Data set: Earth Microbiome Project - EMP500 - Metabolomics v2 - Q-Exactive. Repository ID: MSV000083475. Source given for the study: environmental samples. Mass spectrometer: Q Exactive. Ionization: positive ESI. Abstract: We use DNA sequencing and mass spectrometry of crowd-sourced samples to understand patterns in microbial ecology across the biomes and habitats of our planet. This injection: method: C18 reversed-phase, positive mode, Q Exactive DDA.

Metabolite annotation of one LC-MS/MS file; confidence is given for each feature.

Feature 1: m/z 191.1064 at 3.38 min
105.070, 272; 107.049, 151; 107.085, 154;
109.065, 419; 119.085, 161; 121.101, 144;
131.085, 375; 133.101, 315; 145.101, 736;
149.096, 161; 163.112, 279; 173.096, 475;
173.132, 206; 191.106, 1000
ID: Composition C12H15O2+; not identified further.
Fragment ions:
  105.070 C8H9+ (C4H6O2 lost)
  107.049 C7H7O+ (C5H8O lost)
  107.085 C8H11+ (C4H4O2 lost)
  109.065 C7H9O+ (C5H6O lost)
  119.085 C9H11+ (C3H4O2 lost)
  131.085 C10H11+ (C2H4O2 lost)
  133.101 C10H13+ (C2H2O2 lost)
  145.101 C11H13+ (CH2O2 lost)
  149.096 C10H13O+ (C2H2O lost)
  163.112 C11H15O+ (CO lost)
  173.096 C12H13O+ (H2O lost)
  191.106 precursor

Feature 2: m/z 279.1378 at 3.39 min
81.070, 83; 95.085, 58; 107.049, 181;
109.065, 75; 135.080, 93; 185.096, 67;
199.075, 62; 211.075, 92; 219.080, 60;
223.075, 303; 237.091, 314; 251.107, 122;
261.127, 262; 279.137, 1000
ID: Composition C19H19O2+; not identified further.
Fragment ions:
  81.070 C6H9+
  95.085 C7H11+
  107.049 C7H7O+
  109.065 C7H9O+
  135.080 C9H11O+
  185.096 C13H13O+ (C6H6O lost)
  199.075 C13H11O2+ (C6H8 lost)
  211.075 C14H11O2+ (C5H8 lost)
  219.080 C16H11O+ (C3H8O lost)
  223.075 C15H11O2+ (C4H8 lost)
  237.091 C16H13O2+ (C3H6 lost)
  251.107 C17H15O2+ (C2H4 lost)
  261.127 C19H17O+ (H2O lost)
  279.137 precursor

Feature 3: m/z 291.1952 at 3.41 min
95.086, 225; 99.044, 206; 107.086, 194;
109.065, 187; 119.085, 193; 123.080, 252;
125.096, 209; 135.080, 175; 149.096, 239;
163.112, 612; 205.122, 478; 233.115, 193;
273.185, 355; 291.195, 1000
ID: Composition C18H27O3+; not identified further.
Fragment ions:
  95.086 C7H11+
  99.044 C5H7O2+
  107.086 C8H11+
  109.065 C7H9O+
  119.085 C9H11+
  123.080 C8H11O+
  125.096 C8H13O+
  135.080 C9H11O+
  149.096 C10H13O+
  163.112 C11H15O+
  205.122 C13H17O2+ (C5H10O lost)
  273.185 C18H25O2+ (H2O lost)
  291.195 precursor

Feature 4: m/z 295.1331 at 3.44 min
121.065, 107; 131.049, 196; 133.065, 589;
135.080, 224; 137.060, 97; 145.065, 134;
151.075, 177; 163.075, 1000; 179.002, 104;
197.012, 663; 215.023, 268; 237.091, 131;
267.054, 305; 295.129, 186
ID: Composition C19H19O3+; not identified further.
Fragment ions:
  121.065 C8H9O+
  131.049 C9H7O+
  133.065 C9H9O+
  135.080 C9H11O+
  137.060 C8H9O2+
  145.065 C10H9O+
  151.075 C9H11O2+
  163.075 C10H11O2+
  237.091 C16H13O2+ (C3H6O lost)

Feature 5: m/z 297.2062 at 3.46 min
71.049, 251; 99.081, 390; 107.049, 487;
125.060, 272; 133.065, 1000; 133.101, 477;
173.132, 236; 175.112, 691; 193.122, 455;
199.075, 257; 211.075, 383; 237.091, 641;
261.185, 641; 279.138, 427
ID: Composition C17H29O4+; not identified further.
Fragment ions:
  71.049 C4H7O+
  99.081 C6H11O+
  107.049 C7H7O+
  125.060 C7H9O2+
  133.065 C9H9O+
  133.101 C10H13+
  193.122 C12H17O2+
  261.185 C17H25O2+ (2 H2O lost)
Candidates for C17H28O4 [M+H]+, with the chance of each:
  Albocycline K3, CC1=CC=CC(C)(O)CCC(=O)OC(C)C(C)CCC1O (7%)
  5,6-Dihydrocineromycin B, CC1=CCCC(C)C(C)OC(=O)C=CC(C)(O)CCC1O (5%)
  other (88%)
